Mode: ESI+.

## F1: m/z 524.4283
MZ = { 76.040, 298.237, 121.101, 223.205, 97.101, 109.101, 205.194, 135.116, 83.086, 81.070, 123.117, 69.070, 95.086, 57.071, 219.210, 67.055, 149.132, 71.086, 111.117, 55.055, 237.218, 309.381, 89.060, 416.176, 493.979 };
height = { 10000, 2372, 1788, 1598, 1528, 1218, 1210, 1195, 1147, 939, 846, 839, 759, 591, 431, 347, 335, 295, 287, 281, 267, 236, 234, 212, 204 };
annotation = ["C2H6NO2+", "C17H32NO3+", "C9H13+", "C15H27O+", "C7H13+", "C8H13+", "C15H25+", "C10H15+", "C6H11+", "C6H9+", "C9H15+", "C5H9+", "C7H11+", "C4H9+", "C16H27+", "", "", "", "", "", "", "", "", "", ""]
Best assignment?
The ion is C31H58NO5+. Likely class: Carboxylic acids and derivatives. It comes off at 1514 s.

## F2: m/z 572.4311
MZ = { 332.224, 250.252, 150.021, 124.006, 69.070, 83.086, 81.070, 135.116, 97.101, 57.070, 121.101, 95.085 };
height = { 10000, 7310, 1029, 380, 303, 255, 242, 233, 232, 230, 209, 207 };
annotation = ["C17H34NO3S+", "C17H32N+", "C4H8NO3S+", "", "", "", "", "", "", "", "", ""]
Best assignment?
The ion is C32H62NO5S+. Likely class: Fatty Acyls. It comes off at 1510 s.
Chance of each structure: CCCCCC=CCCCCCCCC(=O)NC(CS(=O)(=O)O)C(O)C=CCCCCCCCCCCCC as [M+H]+ 0.28; CC(C)CCCCCCCCCC=CC(O)C(CS(=O)(=O)O)NC(=O)C(O)CCCCCCCCCCC(C)C as [M+H-H2O]+ 0.09; not listed 0.63

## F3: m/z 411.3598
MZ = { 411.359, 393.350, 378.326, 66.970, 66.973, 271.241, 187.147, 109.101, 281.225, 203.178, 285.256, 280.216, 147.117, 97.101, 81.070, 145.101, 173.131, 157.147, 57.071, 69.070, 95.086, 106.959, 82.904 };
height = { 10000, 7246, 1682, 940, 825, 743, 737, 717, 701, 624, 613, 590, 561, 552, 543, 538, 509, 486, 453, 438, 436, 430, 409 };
annotation = ["C29H47O+ precursor", "C29H45+ (loss of H2O)", "", "", "", "C20H31+ (loss of C9H16O)", "C14H19+", "C8H13+", "C21H29+ (loss of C8H18O)", "C15H23+", "C21H33+ (loss of C8H14O)", "", "C11H15+", "C7H13+", "C6H9+", "C11H13+", "", "", "C4H9+", "C5H9+", "C7H11+", "", ""]
Identity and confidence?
The ion is C29H47O+. Likely class: Steroids and steroid derivatives. It comes off at 1517 s.
Chance of each structure: CC(C)CCCC(C)C1C(O)C=C2C3=C(CCC21C)C1(C)CCC(O)C(C)(C)C1CC3 as [M+H-H2O]+ 0.15; 4alpha-methyl-5alpha-ergosta-8,14,24(28)-trien-3beta-ol, C=C(CCC(C)C1CC=C2C3=C(CCC21C)C1(C)CCC(O)C(C)C1CC3)C(C)C as [M+H]+ 0.11; 4,4-Dimethylcholesta-8,14,24-trienol, CC(C)=CCCC(C)C1CC=C2C3=C(CCC21C)C1(C)CCC(O)C(C)(C)C1CC3 as [M+H]+ 0.10; CC(C)CCCC(C)C1CC=C2C3=C(C(O)CC21C)C1(C)CCC(O)C(C)(C)C1CC3 as [M+H-H2O]+ (in silico) 0.03; not listed 0.61

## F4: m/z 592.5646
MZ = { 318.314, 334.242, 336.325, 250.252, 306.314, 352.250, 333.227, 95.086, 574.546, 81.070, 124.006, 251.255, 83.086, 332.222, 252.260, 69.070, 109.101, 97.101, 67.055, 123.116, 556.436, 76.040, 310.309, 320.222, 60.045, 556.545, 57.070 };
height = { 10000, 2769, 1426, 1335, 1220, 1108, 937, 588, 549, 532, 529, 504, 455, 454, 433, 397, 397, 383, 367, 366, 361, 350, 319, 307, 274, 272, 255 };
annotation = ["C22H40N+", "", "C22H42NO+", "C17H32N+", "C21H40N+", "", "", "C7H11+", "", "C6H9+", "", "", "C6H11+", "", "", "", "", "", "", "", "", "", "", "", "", "", ""]
Identity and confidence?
Ion C38H74NO3+, likely [M+H]+ of C38H73NO3; structure open. It comes off at 1507 s.

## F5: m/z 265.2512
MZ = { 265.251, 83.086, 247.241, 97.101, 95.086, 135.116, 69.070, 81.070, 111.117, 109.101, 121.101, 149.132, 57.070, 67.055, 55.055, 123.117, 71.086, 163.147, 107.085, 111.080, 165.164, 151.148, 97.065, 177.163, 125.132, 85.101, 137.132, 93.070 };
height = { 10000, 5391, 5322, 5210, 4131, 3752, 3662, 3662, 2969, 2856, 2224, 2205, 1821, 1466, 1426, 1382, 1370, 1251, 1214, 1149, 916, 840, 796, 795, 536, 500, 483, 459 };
annotation = ["C18H33O+ precursor", "C6H11+ (loss of C12H22O)", "C18H31+ (loss of H2O)", "C7H13+ (loss of C11H20O)", "C7H11+ (loss of C11H22O)", "C10H15+ (loss of C8H18O)", "C5H9+ (loss of C13H24O)", "C6H9+ (loss of C12H24O)", "C8H15+ (loss of C10H18O)", "C8H13+ (loss of C10H20O)", "C9H13+ (loss of C9H20O)", "C11H17+ (loss of C7H16O)", "C4H9+", "C5H7+ (loss of C13H26O)", "C4H7+", "C9H15+ (loss of C9H18O)", "C5H11+ (loss of C13H22O)", "C12H19+ (loss of C6H14O)", "C8H11+ (loss of C10H22O)", "C7H11O+ (loss of C11H22)", "C12H21+ (loss of C6H12O)", "C11H19+ (loss of C7H14O)", "C6H9O+ (loss of C12H24)", "C13H21+ (loss of C5H12O)", "C9H17+ (loss of C9H16O)", "C6H13+ (loss of C12H20O)", "C10H17+ (loss of C8H16O)", "C7H9+ (loss of C11H24O)"]
Identity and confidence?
The ion is C18H33O+. Likely class: Fatty Acyls. It comes off at 1520 s.

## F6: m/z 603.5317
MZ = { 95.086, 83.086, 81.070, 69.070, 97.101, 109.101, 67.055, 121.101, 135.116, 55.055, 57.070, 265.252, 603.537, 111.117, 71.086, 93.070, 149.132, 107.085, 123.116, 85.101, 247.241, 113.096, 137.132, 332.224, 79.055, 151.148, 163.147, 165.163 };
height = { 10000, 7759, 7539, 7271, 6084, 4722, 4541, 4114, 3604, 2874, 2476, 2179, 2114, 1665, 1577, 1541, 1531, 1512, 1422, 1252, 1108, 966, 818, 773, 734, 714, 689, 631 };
annotation = ["C7H11+", "C6H11+", "C6H9+", "C5H9+", "C7H13+", "C8H13+", "C5H7+", "C9H13+", "C10H15+", "C4H7+", "C4H9+", "C18H33O+", "C39H71O4+ precursor", "C8H15+", "C5H11+", "C7H9+", "C11H17+", "C8H11+", "C9H15+", "C6H13+", "C18H31+", "C7H13O+", "C10H17+", "", "C6H7+", "C11H19+", "C12H19+", "C12H21+"]
Identity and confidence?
Ion C39H71O4+, likely [M+H-H2O]+ of C39H72O5; structure open. Likely class: Glycerolipids. It comes off at 1519 s.

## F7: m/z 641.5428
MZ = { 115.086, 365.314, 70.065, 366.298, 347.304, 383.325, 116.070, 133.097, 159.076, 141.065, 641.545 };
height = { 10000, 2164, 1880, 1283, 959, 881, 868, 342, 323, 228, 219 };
annotation = ["C5H11N2O+", "C22H41N2O2+", "C4H8N+", "C22H40NO3+", "C22H39N2O+", "C22H43N2O3+", "C5H10NO2+", "", "", "", "C37H73N2O6+ precursor"]
What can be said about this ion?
Ion C37H73N2O6+, likely [M+H]+ of C37H72N2O6; structure open. Likely class: Carboxylic acids and derivatives. It comes off at 1516 s.
Chance of each structure for C37H72N2O6 [M+H]+: CC(C)CCCCCCCCCCCC(CC(=O)NC(CCCN)C(=O)O)OC(=O)CC(O)CCCCCCCCCC(C)C (in silico) 0.12; CC(C)CCCCCCCCCCCC(O)CC(=O)NC(CCCN)C(=O)OC(CCCCCCCCCC(C)C)CC(=O)O (in silico) 0.04; not listed 0.84

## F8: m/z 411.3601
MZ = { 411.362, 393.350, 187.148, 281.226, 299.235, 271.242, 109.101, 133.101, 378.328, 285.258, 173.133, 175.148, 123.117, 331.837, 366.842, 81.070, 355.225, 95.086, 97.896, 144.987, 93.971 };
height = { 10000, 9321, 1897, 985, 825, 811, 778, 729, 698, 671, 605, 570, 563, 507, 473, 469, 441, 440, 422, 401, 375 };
annotation = ["C29H47O+ precursor", "C29H45+ (loss of H2O)", "C14H19+", "C21H29+ (loss of C8H18O)", "", "C20H31+ (loss of C9H16O)", "C8H13+", "C10H13+", "", "C21H33+ (loss of C8H14O)", "", "C13H19+", "C9H15+", "", "", "C6H9+", "", "C7H11+", "", "", ""]
Best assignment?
The ion is C29H47O+. Likely class: Steroids and steroid derivatives. It comes off at 1506 s.

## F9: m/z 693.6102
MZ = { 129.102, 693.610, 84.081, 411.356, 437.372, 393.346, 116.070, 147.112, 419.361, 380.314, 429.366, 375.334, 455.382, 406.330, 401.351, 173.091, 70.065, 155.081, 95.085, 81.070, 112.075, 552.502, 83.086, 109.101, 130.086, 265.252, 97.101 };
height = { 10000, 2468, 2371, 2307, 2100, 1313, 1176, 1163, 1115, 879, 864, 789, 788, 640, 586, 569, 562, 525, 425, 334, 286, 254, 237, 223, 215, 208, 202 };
annotation = ["C6H13N2O+", "C42H81N2O5+ precursor", "C5H10N+", "C24H47N2O3+", "C26H49N2O3+", "C24H45N2O2+", "C5H10NO2+", "C6H15N2O2+", "C26H47N2O2+", "C23H42NO3+", "C24H49N2O4+", "", "C26H51N2O4+", "C25H44NO3+", "", "C7H13N2O3+", "C4H8N+", "C7H11N2O2+", "C7H11+", "", "", "", "", "", "", "", ""]
Which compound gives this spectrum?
Ion C42H81N2O5+, likely [M+H]+ of C42H80N2O5; structure open. Likely class: Carboxylic acids and derivatives. It comes off at 1515 s.
Chance of each structure for C42H80N2O5 [M+H]+: CCCCCCCCC=CCCCCCCCC(=O)OC(CCCCCCCCCCCCCCC)CC(=O)NC(CCCCN)C(=O)O (in silico) 0.07; CCCCCCCCCCCCCCCC(CC(=O)NC(CCCN)C(=O)O)OC(=O)CCCCCCCCCC1CC1CCCCCC 0.03; not listed 0.90

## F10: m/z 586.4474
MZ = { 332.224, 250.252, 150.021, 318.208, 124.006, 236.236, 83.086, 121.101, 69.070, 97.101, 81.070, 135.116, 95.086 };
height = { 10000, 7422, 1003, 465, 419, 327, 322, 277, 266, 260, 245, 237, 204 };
annotation = ["C17H34NO3S+", "C17H32N+", "C4H8NO3S+", "C16H32NO3S+", "C2H6NO3S+", "", "", "", "", "", "", "", ""]
Which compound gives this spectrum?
The ion is C33H64NO5S+. Likely class: Fatty Acyls. It comes off at 1510 s.
Chance of each structure: CC(C)CCCCCCCCCC=CC(O)C(CS(=O)(=O)O)NC(=O)C(O)CCCCCCCCCCCC(C)C as [M+H-H2O]+ (in silico) 0.17; CCCCCCC=CCCCCCCCC(=O)NC(CS(=O)(=O)O)C(O)C=CCCCCCCCCCCCC as [M+H]+ 0.06; not listed 0.77

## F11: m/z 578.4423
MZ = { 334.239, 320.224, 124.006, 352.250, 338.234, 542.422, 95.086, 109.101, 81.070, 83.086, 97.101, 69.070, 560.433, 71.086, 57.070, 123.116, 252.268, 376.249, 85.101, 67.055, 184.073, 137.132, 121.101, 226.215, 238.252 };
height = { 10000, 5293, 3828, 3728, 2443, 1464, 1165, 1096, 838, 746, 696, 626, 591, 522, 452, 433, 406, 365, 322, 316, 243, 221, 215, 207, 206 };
annotation = ["C17H36NO3S+", "C16H34NO3S+", "C2H6NO3S+", "C17H38NO4S+", "C16H36NO4S+", "C31H60NO4S+ (loss of 2 H2O)", "C7H11+", "C8H13+", "C6H9+", "C6H11+", "C7H13+", "C5H9+", "C31H62NO5S+ (loss of H2O)", "C5H11+", "C4H9+", "C9H15+", "C17H34N+", "", "", "", "", "", "", "", ""]
Annotation?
Ion C31H64NO6S+, likely [M+H]+ of C31H63NO6S; structure open. Likely class: Fatty Acyls. It comes off at 1508 s.
Chance of each structure for C31H63NO6S [M+H]+: CCCCCCCCCCCCCC(O)C(=O)NC(CS(=O)(=O)O)C(O)CCCCCCCCCCCCC 0.12; CC(C)CCCCCCCCCCC(O)C(=O)NC(CS(=O)(=O)O)C(O)CCCCCCCCCCC(C)C (in silico) 0.08; not listed 0.80

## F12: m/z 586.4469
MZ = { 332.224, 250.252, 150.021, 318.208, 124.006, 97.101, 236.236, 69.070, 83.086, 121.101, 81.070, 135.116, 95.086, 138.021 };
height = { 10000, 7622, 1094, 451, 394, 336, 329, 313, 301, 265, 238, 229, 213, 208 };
annotation = ["C17H34NO3S+", "C17H32N+", "C4H8NO3S+", "C16H32NO3S+", "", "", "", "", "", "", "", "", "", ""]
Identity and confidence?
The ion is C33H64NO5S+. Likely class: Fatty Acyls. It comes off at 1520 s.
Chance of each structure: CC(C)CCCCCCCCCC=CC(O)C(CS(=O)(=O)O)NC(=O)C(O)CCCCCCCCCCCC(C)C as [M+H-H2O]+ (in silico) 0.17; CCCCCCC=CCCCCCCCC(=O)NC(CS(=O)(=O)O)C(O)C=CCCCCCCCCCCCC as [M+H]+ 0.06; not listed 0.77

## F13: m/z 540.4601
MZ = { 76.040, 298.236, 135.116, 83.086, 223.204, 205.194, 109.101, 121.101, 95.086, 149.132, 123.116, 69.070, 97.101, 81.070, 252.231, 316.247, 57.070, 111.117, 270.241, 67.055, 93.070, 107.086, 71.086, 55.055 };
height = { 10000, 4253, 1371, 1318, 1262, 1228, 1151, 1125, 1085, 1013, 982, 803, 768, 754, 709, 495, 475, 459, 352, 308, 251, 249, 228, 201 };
annotation = ["C2H6NO2+", "C17H32NO3+", "C10H15+", "C6H11+", "C15H27O+", "C15H25+", "C8H13+", "C9H13+", "C7H11+", "C11H17+", "C9H15+", "C5H9+", "C7H13+", "C6H9+", "C16H30NO+", "C17H34NO4+", "C4H9+", "C8H15+", "", "", "", "", "", ""]
Which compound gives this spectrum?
The ion is C32H62NO5+. Likely class: Carboxylic acids and derivatives. It comes off at 1507 s.

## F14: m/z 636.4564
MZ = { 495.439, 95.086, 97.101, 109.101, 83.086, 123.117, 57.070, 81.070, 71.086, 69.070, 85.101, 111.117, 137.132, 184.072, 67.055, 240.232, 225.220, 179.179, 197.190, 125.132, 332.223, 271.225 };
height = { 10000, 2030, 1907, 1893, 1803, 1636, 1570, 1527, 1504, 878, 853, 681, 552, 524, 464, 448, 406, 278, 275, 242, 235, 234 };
annotation = ["C31H59O4+ (loss of C2H8NO4P)", "C7H11+", "C7H13+", "C8H13+", "C6H11+", "C9H15+", "C4H9+", "C6H9+", "C5H11+", "C5H9+", "C6H13+", "C8H15+", "C10H17+", "C5H15NO4P+", "C5H7+", "C15H30NO+", "C15H29O+", "", "", "", "", ""]
What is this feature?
The ion is C33H67NO8P+. Likely class: Glycerophospholipids. It comes off at 1520 s.

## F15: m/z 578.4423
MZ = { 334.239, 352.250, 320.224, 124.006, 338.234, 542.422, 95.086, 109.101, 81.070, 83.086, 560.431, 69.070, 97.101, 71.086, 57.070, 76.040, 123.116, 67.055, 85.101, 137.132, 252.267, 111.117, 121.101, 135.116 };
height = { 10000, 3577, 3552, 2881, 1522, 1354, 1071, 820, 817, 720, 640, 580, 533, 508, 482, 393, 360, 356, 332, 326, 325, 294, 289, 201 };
annotation = ["C17H36NO3S+", "C17H38NO4S+", "C16H34NO3S+", "C2H6NO3S+", "C16H36NO4S+", "C31H60NO4S+ (loss of 2 H2O)", "C7H11+", "C8H13+", "C6H9+", "C6H11+", "", "C5H9+", "C7H13+", "C5H11+", "C4H9+", "", "", "", "", "", "", "", "", ""]
Best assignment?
Ion C31H64NO6S+, likely [M+H]+ of C31H63NO6S; structure open. Likely class: Fatty Acyls. It comes off at 1519 s.
Chance of each structure for C31H63NO6S [M+H]+: CCCCCCCCCCCCCC(O)C(=O)NC(CS(=O)(=O)O)C(O)CCCCCCCCCCCCC 0.12; CC(C)CCCCCCCCCCC(O)C(=O)NC(CS(=O)(=O)O)C(O)CCCCCCCCCCC(C)C (in silico) 0.08; not listed 0.80

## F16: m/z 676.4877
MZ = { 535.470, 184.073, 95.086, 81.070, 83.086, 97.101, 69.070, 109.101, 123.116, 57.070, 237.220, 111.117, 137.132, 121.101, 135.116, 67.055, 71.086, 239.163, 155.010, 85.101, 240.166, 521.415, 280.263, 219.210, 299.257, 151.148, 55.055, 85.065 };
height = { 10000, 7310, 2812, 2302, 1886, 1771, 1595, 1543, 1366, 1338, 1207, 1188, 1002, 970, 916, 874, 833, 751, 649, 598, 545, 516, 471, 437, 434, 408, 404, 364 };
annotation = ["C34H63O4+ (loss of C2H8NO4P)", "C5H15NO4P+", "C7H11+", "C6H9+", "C6H11+", "C7H13+", "C5H9+", "C8H13+", "C9H15+", "C4H9+", "C16H29O+", "C8H15+", "C10H17+", "C9H13+", "C10H15+", "C5H7+", "C5H11+", "", "C3H8O5P+", "C6H13+", "", "", "C18H34NO+", "C16H27+", "C18H35O3+", "C11H19+", "C4H7+", ""]
Which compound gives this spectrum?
The ion is C36H71NO8P+. Likely class: Glycerophospholipids. It comes off at 1515 s.

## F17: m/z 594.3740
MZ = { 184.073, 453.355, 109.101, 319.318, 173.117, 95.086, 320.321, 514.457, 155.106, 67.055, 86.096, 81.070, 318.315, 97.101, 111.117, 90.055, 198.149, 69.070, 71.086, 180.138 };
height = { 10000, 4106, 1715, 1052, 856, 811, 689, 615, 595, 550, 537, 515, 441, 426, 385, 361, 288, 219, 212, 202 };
annotation = ["C5H15NO4P+", "C27H49O5+ (loss of C2H8NO4P)", "C8H13+", "", "C9H17O3+", "C7H11+", "", "", "C9H15O2+", "C5H7+", "C5H12N+", "C6H9+", "C22H40N+", "C7H13+", "", "", "", "", "", ""]
Annotation?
The ion is C29H57NO9P+. Likely class: Glycerophospholipids. It comes off at 1508 s.

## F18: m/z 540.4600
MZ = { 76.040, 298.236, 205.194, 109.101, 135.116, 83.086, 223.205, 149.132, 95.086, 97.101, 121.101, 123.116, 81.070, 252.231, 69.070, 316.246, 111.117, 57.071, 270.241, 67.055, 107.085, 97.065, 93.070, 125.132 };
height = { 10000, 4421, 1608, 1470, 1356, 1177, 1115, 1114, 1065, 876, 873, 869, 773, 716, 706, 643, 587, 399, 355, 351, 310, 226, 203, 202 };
annotation = ["C2H6NO2+", "C17H32NO3+", "C15H25+", "C8H13+", "C10H15+", "C6H11+", "C15H27O+", "C11H17+", "C7H11+", "C7H13+", "C9H13+", "C9H15+", "C6H9+", "C16H30NO+", "C5H9+", "", "C8H15+", "", "", "", "", "", "", ""]
Identity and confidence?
The ion is C32H62NO5+. Likely class: Carboxylic acids and derivatives. It comes off at 1517 s.

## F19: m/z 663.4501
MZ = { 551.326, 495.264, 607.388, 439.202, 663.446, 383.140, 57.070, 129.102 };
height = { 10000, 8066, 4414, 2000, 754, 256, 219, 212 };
annotation = ["C34H48O4P+ (loss of C8H16)", "C30H40O4P+ (loss of C12H24)", "C38H56O4P+ (loss of C4H8)", "C26H32O4P+", "C42H64O4P+ precursor", "C22H24O4P+", "", ""]
Annotation?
Level 2: Tris(2,4-di-tert-butylphenyl)phosphate | C42H63O4P | [M+H]+ | CC(C)(C)c1ccc(OP(=O)(Oc2ccc(C(C)(C)C)cc2C(C)(C)C)Oc2ccc(C(C)(C)C)cc2C(C)(C)C)c(C(C)(C)C)c1. Class: Organic acids and derivatives / Organic phosphoric acids and derivatives. It comes off at 1513 s.

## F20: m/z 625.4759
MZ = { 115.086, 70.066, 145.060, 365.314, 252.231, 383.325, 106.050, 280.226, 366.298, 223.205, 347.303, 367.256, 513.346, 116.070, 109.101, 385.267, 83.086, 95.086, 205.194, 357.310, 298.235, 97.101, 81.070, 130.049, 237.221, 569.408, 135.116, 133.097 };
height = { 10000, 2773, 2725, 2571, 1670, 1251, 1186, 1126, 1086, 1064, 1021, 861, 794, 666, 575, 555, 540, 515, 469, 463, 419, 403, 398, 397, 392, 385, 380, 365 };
annotation = ["C5H11N2O+", "C4H8N+", "C5H9N2O3+", "C22H41N2O2+", "C16H30NO+", "C22H43N2O3+", "C3H8NO3+", "C17H30NO2+", "", "C15H27O+", "", "", "", "C5H10NO2+", "C8H13+", "", "C6H11+", "C7H11+", "C15H25+", "C20H41N2O3+", "", "C7H13+", "", "", "", "", "", ""]
What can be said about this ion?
Ion C35H65N2O7+, likely [M+H]+ of C35H64N2O7; structure open. Likely class: Carboxylic acids and derivatives. It comes off at 1508 s.

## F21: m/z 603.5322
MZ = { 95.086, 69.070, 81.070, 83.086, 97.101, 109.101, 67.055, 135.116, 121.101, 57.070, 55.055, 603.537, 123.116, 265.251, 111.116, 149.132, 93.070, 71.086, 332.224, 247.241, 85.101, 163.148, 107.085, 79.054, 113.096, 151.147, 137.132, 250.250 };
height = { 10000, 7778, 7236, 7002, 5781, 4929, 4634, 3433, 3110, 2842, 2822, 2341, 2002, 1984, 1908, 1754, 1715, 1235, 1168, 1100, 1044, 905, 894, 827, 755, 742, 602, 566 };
annotation = ["C7H11+", "C5H9+", "C6H9+", "C6H11+", "C7H13+", "C8H13+", "C5H7+", "C10H15+", "C9H13+", "C4H9+", "C4H7+", "C39H71O4+ precursor", "C9H15+", "C18H33O+", "C8H15+", "C11H17+", "C7H9+", "C5H11+", "", "C18H31+", "C6H13+", "C12H19+", "C8H11+", "C6H7+", "C7H13O+", "C11H19+", "C10H17+", ""]
Annotation?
Ion C39H71O4+, likely [M+H-H2O]+ of C39H72O5; structure open. Likely class: Glycerolipids. It comes off at 1509 s.

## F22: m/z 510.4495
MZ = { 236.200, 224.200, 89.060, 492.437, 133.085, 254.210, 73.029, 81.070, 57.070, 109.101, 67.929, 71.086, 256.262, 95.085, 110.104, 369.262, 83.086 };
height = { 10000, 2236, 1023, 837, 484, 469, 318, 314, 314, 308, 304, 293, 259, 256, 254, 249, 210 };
annotation = ["C15H26NO+", "C14H26NO+", "", "", "", "", "", "", "", "", "", "", "", "", "", "", ""]
Best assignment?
The ion is C31H60NO4+. It comes off at 1516 s.

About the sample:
Source: Leeuwenhoekiella aequorea
MS platform: Q Exactive Plus
Study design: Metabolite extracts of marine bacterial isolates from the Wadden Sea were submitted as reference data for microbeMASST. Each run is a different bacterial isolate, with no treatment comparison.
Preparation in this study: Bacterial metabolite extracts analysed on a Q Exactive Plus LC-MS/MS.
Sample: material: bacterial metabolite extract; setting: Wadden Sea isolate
Study: microbeMASST submission MPI Bremen
Tags: Bacteria, Metabolite extract
